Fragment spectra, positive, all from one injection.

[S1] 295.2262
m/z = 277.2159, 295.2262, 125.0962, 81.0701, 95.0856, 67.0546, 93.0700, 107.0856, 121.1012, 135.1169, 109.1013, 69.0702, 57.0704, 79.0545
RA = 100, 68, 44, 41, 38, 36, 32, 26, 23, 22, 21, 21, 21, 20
ion = C18H29O2+ (H2O lost), precursor, C8H13O+, C6H9+, C7H11+, C5H7+, C7H9+, C8H11+, C9H13+, C10H15+, C8H13+, C5H9+, C4H9+, C6H7+
ID: Composition C18H31O3+; not identified further. Estimated probability 1.00. It comes off at 3.8 min.

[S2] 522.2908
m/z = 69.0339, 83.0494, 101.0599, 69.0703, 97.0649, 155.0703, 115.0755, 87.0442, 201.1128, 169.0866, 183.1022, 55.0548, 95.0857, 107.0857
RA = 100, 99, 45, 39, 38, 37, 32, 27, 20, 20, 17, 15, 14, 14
ion = C4H5O+, C5H7O+, C5H9O2+, C5H9+, C6H9O+, C8H11O3+, C6H11O2+, C4H7O2+, C10H17O4+, C9H13O3+, C10H15O3+, C4H7+, C7H11+, C8H11+
ID: Ion C24H44NO11+, likely [M+NH4]+ of C24H40O11; structure open. Class: Carboxylic acids and derivatives. Estimated probability 0.93. It comes off at 3.6 min.

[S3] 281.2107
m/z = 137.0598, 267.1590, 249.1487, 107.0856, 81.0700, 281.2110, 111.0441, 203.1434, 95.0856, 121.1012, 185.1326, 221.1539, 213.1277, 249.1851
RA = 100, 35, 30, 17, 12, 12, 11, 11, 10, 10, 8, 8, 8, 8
ion = C8H9O2+, -, -, C8H11+, C6H9+, precursor, C6H7O2+, C14H19O+ (C3H10O2 lost), C7H11+, C9H13+, C14H17+ (C3H12O3 lost), C14H21O2+ (C3H8O lost), -, C16H25O2+ (CH4O lost)
ID: Composition C17H29O3+; not identified further. Estimated probability 0.99. It comes off at 3.6 min.

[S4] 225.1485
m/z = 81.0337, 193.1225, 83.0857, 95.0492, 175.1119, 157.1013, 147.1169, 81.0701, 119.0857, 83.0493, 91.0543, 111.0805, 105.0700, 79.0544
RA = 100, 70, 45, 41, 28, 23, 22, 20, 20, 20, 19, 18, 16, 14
ion = C5H5O+, C12H17O2+ (CH4O lost), C6H11+, C6H7O+, C12H15O+ (CH6O2 lost), C12H13+ (CH8O3 lost), C11H15+ (C2H6O3 lost), C6H9+, C9H11+, C5H7O+, C7H7+, C7H11O+, C8H9+, C6H7+
ID: Composition C13H21O3+; not identified further. Estimated probability 1.00. It comes off at 3.8 min.

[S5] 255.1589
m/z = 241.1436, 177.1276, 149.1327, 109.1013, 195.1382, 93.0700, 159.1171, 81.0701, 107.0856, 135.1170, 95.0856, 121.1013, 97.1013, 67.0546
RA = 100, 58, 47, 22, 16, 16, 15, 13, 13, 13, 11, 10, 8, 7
ion = C13H21O4+ (CH2 lost), C12H17O+ (C2H6O3 lost), C11H17+, C8H13+, C12H19O2+ (C2H4O2 lost), C7H9+, C12H15+ (C2H8O4 lost), C6H9+, C8H11+, C10H15+, C7H11+, C9H13+, C7H13+, C5H7+
ID: Ion C14H23O4+, likely [M+H]+ of C14H22O4; structure open. Estimated probability 0.95. It comes off at 3.7 min.

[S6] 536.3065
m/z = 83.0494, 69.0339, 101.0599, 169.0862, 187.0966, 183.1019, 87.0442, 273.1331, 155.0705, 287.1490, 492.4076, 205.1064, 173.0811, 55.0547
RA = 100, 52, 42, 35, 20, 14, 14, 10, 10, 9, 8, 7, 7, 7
ion = C5H7O+, C4H5O+, C5H9O2+, C9H13O3+, C9H15O4+, C10H15O3+, C4H7O2+, C13H21O6+, C8H11O3+, C14H23O6+, -, C9H17O5+, C8H13O4+, C4H7+
ID: Ion C25H46NO11+, likely [M+NH4]+ of C25H42O11; structure open. Class: Carboxylic acids and derivatives. Estimated probability 0.96. It comes off at 3.6 min.

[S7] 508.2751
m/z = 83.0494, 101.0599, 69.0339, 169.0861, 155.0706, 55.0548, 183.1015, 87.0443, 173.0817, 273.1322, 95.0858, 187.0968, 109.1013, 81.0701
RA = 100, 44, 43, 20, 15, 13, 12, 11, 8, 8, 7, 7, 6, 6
ion = C5H7O+, C5H9O2+, C4H5O+, C9H13O3+, C8H11O3+, C4H7+, C10H15O3+, C4H7O2+, C8H13O4+, C13H21O6+, C7H11+, C9H15O4+, C8H13+, C6H9+
ID: Ion C23H42NO11+, likely [M+NH4]+ of C23H38O11; structure open. Class: Carboxylic acids and derivatives. Estimated probability 0.93. It comes off at 3.6 min.

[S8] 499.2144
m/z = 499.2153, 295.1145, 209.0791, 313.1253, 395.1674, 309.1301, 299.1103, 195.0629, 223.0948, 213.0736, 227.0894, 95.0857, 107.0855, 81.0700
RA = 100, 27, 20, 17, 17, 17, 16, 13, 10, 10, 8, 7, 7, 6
ion = precursor, C13H20NaO6+, C9H14NaO4+, C13H22NaO7+, C18H28NaO8+, C14H22NaO6+, C12H20NaO7+, C8H12NaO4+, C10H16NaO4+, C8H14NaO5+, C9H16NaO5+, C7H11+, C8H11+, C6H9+
ID: Ion C22H36NaO11+, likely [M+Na]+ of C22H36O11; structure open. Estimated probability 0.94. It comes off at 3.6 min.

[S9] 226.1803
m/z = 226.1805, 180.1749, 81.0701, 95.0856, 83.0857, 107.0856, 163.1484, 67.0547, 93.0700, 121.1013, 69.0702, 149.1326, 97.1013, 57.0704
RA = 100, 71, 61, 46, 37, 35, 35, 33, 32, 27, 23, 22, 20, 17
ion = precursor, C12H22N+ (CH2O2 lost), C6H9+, C7H11+, C6H11+, C8H11+, C12H19+ (CH5NO2 lost), C5H7+, C7H9+, C9H13+, C5H9+, -, C7H13+, C4H9+
ID: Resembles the [M+H-H2O]+ spectrum of FA 13:1;O2 (m/z 227.1642); the precursor differs by +HN -O. Ion formula C13H24NO2+. Suggests O replaced by NH (such as acid to amide). Treat the relationship as a lead only. It comes off at 3.6 min.

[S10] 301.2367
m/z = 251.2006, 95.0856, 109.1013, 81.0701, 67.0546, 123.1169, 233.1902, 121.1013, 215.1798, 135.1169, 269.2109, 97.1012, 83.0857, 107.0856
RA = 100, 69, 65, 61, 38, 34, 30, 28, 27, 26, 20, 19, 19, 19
ion = C16H27O2+ (CH6O2 lost), C7H11+, C8H13+, C6H9+, C5H7+, C9H15+, C16H25O+ (CH8O3 lost), C9H13+, C16H23+ (CH10O4 lost), C10H15+, C16H29O3+ (CH4O lost), C7H13+, C6H11+, C8H11+
ID: Ion C17H33O4+, likely [M+H]+ of C17H32O4; structure open. Estimated probability 0.99. It comes off at 3.8 min.
Chance of each structure for C17H32O4 [M+H]+: methyl 16-hydroxy-9-oxohexadecanoate, COC(=O)CCCCCCCC(=O)CCCCCCCO, p=0.49 | methyl 16-hydroxy-8-oxohexadecanoate, COC(=O)CCCCCCC(=O)CCCCCCCCO, p=0.05 | something else, p=0.46

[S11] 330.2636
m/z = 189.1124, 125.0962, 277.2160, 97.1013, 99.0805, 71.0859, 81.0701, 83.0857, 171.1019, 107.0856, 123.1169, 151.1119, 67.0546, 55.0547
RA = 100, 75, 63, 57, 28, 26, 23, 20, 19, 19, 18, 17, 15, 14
ion = C9H17O4+, C8H13O+, C18H29O2+ (2 H2O + NH3 lost), C7H13+, C6H11O+, C5H11+, C6H9+, C6H11+, C9H15O3+, C8H11+, C9H15+, C10H15O+, C5H7+, C4H7+
ID: Ion C18H36NO4+, likely [M+NH4]+ of C18H32O4; structure open. Estimated probability 0.98. It comes off at 3.7 min.

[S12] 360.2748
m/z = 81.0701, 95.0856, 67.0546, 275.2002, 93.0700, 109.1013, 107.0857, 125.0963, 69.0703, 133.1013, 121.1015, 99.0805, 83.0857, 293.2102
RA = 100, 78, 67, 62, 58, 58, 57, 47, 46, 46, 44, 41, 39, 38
ion = C6H9+, C7H11+, C5H7+, C18H27O2+ (CH11NO3 lost), C7H9+, C8H13+, C8H11+, C8H13O+, C5H9+, C10H13+, C9H13+, C6H11O+, C6H11+, C18H29O3+ (CH9NO2 lost)
ID: Ion C19H38NO5+, likely [M+NH4]+ of C19H34O5; structure open. Class: Fatty Acyls. Estimated probability 0.99. It comes off at 3.7 min.

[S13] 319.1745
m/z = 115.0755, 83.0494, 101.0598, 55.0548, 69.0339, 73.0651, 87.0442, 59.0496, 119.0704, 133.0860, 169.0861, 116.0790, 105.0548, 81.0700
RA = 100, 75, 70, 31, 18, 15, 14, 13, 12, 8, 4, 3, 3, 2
ion = C6H11O2+, C5H7O+, C5H9O2+, C4H7+, C4H5O+, C4H9O+, C4H7O2+, C3H7O+, C5H11O3+, C6H13O3+, C9H13O3+, -, -, -
ID: Ion C15H27O7+, likely [M+H]+ of C15H26O7; structure open. Estimated probability 0.99. It comes off at 3.8 min.

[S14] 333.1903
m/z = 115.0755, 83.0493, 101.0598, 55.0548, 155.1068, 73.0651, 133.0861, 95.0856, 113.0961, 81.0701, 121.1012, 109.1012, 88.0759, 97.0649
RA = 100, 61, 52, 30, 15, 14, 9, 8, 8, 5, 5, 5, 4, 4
ion = C6H11O2+, C5H7O+, C5H9O2+, C4H7+, C9H15O2+, C4H9O+, C6H13O3+, C7H11+, C7H13O+, C6H9+, C9H13+, C8H13+, -, C6H9O+
ID: Ion C16H29O7+, likely [M+H]+ of C16H28O7; structure open. Class: Fatty Acyls. Estimated probability 0.96. It comes off at 3.6 min.

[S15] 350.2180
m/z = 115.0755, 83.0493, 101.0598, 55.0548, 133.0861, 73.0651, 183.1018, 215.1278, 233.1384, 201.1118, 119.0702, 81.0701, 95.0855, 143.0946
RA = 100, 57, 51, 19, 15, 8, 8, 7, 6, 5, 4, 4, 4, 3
ion = C6H11O2+, C5H7O+, C5H9O2+, C4H7+, C6H13O3+, C4H9O+, C10H15O3+, C11H19O4+, C11H21O5+, C10H17O4+, C5H11O3+, C6H9+, -, -
ID: Ion C16H32NO7+, likely [M+NH4]+ of C16H28O7; structure open. Estimated probability 0.98. It comes off at 3.6 min.

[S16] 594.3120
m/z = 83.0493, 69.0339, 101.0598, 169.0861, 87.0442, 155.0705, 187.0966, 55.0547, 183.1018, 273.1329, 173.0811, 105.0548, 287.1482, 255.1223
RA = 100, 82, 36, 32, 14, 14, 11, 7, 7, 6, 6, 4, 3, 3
ion = C5H7O+, C4H5O+, C5H9O2+, C9H13O3+, C4H7O2+, C8H11O3+, C9H15O4+, C4H7+, C10H15O3+, C13H21O6+, C8H13O4+, -, -, -
ID: Ion C27H48NO13+, likely [M+NH4]+ of C27H44O13; structure open. Estimated probability 0.99. It comes off at 3.8 min.

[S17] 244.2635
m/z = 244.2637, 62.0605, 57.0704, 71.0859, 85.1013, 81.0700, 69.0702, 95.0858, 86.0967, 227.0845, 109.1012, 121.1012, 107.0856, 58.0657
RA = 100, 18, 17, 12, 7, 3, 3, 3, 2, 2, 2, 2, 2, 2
ion = precursor, C2H8NO+, C4H9+, C5H11+, C6H13+, C6H9+, C5H9+, C7H11+, C5H12N+, -, C8H13+, -, -, C3H8N+
ID: Ion C15H34NO+, likely [M+H]+ of C15H33NO; structure open. Estimated probability 0.93. It comes off at 3.6 min.
Chance of each structure for C15H33NO [M+H]+: 2-(tridecan-2-ylamino)ethanol, CCCCCCCCCCCC(C)NCCO, p=0.22 | something else, p=0.78

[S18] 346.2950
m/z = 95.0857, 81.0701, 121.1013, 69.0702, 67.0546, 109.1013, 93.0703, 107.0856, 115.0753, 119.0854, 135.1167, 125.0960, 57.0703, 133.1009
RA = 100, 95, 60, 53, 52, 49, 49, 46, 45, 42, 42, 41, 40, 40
ion = C7H11+, C6H9+, C9H13+, C5H9+, C5H7+, C8H13+, C7H9+, C8H11+, C6H11O2+, C9H11+, C10H15+, C8H13O+, C4H9+, C10H13+
ID: Ion C19H40NO4+, likely [M+NH4]+ of C19H36O4; structure open. Estimated probability 0.92. It comes off at 3.8 min.

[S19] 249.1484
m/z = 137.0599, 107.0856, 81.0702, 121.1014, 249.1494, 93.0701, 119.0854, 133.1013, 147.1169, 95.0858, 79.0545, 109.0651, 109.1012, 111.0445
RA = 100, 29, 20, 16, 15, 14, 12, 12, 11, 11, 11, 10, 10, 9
ion = C8H9O2+, C8H11+, C6H9+, C9H13+, precursor, C7H9+, C9H11+, C10H13+, C11H15+, C7H11+, C6H7+, C7H9O+, C8H13+, C6H7O2+
ID: Composition C15H21O3+; not identified further. Estimated probability 1.00. It comes off at 3.7 min.

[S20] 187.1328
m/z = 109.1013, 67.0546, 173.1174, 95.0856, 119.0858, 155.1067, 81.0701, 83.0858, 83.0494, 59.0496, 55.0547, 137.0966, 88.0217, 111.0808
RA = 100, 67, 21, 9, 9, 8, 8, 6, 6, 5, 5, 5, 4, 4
ion = C8H13+ (C2H6O3 lost), C5H7+, C9H17O3+ (CH2 lost), C7H11+ (C3H8O3 lost), C9H11+ (CH8O3 lost), C9H15O2+ (CH4O lost), C6H9+, C6H11+, C5H7O+, C3H7O+, C4H7+, C9H13O+ (CH6O2 lost), -, C7H11O+ (C3H8O2 lost)
ID: Ion C10H19O3+, likely [M+H]+ of C10H18O3; structure open. Estimated probability 0.99. It comes off at 3.8 min.
Chance of each structure for C10H18O3 [M+H]+: Methyl 9-oxononanoate, COC(=O)CCCCCCCC=O, p=0.33 | something else, p=0.67

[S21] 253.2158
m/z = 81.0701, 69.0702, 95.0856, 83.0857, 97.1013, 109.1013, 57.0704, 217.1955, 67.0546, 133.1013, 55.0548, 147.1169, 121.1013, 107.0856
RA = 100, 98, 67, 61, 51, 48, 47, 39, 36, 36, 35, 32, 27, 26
ion = C6H9+, C5H9+, C7H11+, C6H11+, C7H13+, C8H13+, C4H9+, C16H25+ (2 H2O lost), C5H7+, C10H13+, C4H7+, -, C9H13+, C8H11+
ID: Composition C16H29O2+; not identified further. Class: Fatty Acyls. Estimated probability 1.00. It comes off at 3.5 min.

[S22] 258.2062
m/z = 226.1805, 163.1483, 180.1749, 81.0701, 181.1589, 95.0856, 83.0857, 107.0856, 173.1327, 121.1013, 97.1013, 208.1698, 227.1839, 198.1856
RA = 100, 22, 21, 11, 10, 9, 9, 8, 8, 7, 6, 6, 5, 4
ion = C13H24NO2+ (CH4O lost), C12H19+ (C2H9NO3 lost), C12H22N+ (C2H6O3 lost), C6H9+, C12H21O+ (C2H7NO2 lost), C7H11+, C6H11+, C8H11+, C13H17+ (CH11NO3 lost), C9H13+, C7H13+, C13H22NO+ (CH6O2 lost), -, C12H24NO+ (C2H4O2 lost)
ID: Ion C14H28NO3+, likely [M+H]+ of C14H27NO3; structure open. Estimated probability 0.99. It comes off at 3.6 min.
Chance of each structure for C14H27NO3 [M+H]+: COC(=O)CCCCCCCCCCCC(N)=O (in silico), p=0.09 | 14-amino-14-oxotetradecanoic acid, NC(=O)CCCCCCCCCCCCC(=O)O (in silico), p=0.03 | something else, p=0.88

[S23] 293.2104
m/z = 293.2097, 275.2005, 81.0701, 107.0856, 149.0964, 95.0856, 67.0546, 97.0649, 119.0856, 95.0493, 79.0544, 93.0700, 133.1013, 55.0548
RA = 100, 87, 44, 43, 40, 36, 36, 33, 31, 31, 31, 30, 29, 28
ion = precursor, C18H27O2+ (H2O lost), C6H9+, C8H11+, C10H13O+, C7H11+, C5H7+, C6H9O+, C9H11+, C6H7O+, C6H7+, C7H9+, C10H13+, C4H7+
ID: Composition C18H29O3+; not identified further. Class: Fatty Acyls. Estimated probability 1.00. It comes off at 3.6 min.

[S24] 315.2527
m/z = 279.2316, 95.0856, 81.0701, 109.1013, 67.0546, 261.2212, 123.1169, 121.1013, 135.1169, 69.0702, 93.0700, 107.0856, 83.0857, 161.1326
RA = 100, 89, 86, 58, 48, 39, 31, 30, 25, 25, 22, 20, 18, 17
ion = C18H31O2+ (2 H2O lost), C7H11+, C6H9+, C8H13+, C5H7+, C18H29O+ (3 H2O lost), C9H15+, C9H13+, C10H15+, C5H9+, C7H9+, C8H11+, C6H11+, C12H17+
ID: Ion C18H35O4+, likely [M+H]+ of C18H34O4; structure open. Estimated probability 0.81. It comes off at 3.7 min.
Chance of each structure for C18H34O4 [M+H]+: 18-hydroxy-(9,10)-epoxy-octadecanoate, O=C(O)CCCCCCCC1OC1CCCCCCCCO, p=0.10 | something else, p=0.90

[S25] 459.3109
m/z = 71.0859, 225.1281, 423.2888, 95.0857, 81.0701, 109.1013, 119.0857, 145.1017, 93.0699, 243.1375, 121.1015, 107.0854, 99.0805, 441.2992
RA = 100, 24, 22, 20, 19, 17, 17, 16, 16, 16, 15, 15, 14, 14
ion = C5H11+, C16H17O+, C28H39O3+ (2 H2O lost), C7H11+, C6H9+, C8H13+, C9H11+, C11H13+, C7H9+, C16H19O2+, C9H13+, C8H11+, C6H11O+, C28H41O4+ (H2O lost)
ID: Composition C28H43O5+; not identified further. Estimated probability 0.99. It comes off at 3.7 min.

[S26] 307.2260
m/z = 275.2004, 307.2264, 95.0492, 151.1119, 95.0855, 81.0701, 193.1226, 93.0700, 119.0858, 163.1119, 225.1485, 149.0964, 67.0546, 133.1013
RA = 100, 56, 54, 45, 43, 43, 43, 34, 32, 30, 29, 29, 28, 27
ion = C18H27O2+ (CH4O lost), precursor, C6H7O+, C10H15O+, C7H11+, C6H9+, -, C7H9+, C9H11+, C11H15O+, -, C10H13O+, C5H7+, C10H13+
ID: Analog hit: FA 18:3;O2 | [M+H-H2O]+ | delta +14.0157 | +CH2. That gives C19H31O3+. Likely change: one more CH2 (methylated form or homolog). The scaffold is a hypothesis. It comes off at 3.8 min.

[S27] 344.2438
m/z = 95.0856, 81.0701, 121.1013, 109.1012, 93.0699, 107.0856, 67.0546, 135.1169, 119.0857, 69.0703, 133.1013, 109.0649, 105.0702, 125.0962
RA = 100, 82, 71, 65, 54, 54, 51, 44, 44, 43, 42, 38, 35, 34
ion = C7H11+, C6H9+, C9H13+, C8H13+, C7H9+, C8H11+, C5H7+, C10H15+, C9H11+, C5H9+, C10H13+, C7H9O+, C8H9+, C8H13O+
ID: Ion C18H34NO5+, likely [M+NH4]+ of C18H30O5; structure open. Estimated probability 0.91. It comes off at 3.6 min.

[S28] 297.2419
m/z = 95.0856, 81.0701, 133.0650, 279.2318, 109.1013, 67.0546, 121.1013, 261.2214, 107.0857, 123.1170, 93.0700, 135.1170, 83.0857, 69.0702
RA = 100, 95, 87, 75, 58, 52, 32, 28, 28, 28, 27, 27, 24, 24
ion = C7H11+, C6H9+, C9H9O+, C18H31O2+ (H2O lost), C8H13+, C5H7+, C9H13+, C18H29O+ (2 H2O lost), C8H11+, C9H15+, C7H9+, C10H15+, C6H11+, C5H9+
ID: Composition C18H33O3+; not identified further. Estimated probability 1.00. It comes off at 3.7 min.

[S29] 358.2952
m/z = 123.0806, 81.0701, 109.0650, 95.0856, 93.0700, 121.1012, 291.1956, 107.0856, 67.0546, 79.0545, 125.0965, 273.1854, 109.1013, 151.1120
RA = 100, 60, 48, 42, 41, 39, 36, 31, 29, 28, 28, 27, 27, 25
ion = C8H11O+, C6H9+, C7H9O+, C7H11+, C7H9+, C9H13+, -, C8H11+, C5H7+, C6H7+, C8H13O+, -, C8H13+, C10H15O+
ID: Composition C20H40NO4+; not identified further. Estimated probability 0.93. It comes off at 3.7 min.

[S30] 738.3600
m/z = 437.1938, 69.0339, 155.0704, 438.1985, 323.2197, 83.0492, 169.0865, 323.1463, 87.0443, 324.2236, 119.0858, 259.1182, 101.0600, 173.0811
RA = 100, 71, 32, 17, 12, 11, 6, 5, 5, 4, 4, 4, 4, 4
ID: Unassigned. It comes off at 3.9 min.

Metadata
Source given for the study: environmental samples
Mass spectrometer: Q Exactive
Preparation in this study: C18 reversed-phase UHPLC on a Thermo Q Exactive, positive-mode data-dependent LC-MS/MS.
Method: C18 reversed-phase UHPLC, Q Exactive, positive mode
Dataset: EMP 500 Metabolomics
Accession: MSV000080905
